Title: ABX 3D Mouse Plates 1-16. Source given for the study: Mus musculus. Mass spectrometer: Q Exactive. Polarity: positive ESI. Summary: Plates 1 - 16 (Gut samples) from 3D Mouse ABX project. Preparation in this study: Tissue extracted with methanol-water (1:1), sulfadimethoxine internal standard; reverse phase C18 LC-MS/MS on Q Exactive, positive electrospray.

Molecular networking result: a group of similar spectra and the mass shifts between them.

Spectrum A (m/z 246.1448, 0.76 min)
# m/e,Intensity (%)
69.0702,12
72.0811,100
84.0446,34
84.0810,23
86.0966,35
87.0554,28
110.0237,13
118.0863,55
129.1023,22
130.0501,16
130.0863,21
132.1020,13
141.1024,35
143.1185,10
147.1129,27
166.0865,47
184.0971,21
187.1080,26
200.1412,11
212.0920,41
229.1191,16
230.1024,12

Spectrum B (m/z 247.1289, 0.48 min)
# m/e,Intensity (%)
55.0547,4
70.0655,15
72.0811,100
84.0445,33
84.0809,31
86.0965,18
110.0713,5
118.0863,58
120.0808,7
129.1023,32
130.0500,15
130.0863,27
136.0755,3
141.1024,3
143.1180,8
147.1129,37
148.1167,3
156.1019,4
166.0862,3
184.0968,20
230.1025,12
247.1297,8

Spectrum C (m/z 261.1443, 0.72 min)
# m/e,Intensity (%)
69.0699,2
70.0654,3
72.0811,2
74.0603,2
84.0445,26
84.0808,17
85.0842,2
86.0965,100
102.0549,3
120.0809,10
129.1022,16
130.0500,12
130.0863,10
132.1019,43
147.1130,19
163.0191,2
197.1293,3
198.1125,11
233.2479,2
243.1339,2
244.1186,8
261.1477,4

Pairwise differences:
C = B +CH2 (14.0155)
B = A +O -HN (0.9841)

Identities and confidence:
C: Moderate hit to gamma-Glutamylleucine, CC(C)CC(NC(=O)CCC(N)C(=O)O)C(=O)O; C11H20N2O5 as [M+H]+. The formula is firmer than the structure.
B: C10H19N2O5+; most likely C10H18N2O5 as [M+H]+. No structure assigned. Likely class: Carboxylic acids and derivatives.
A: C10H20N3O4+; most likely C10H19N3O4 as [M+H]+. No structure assigned.
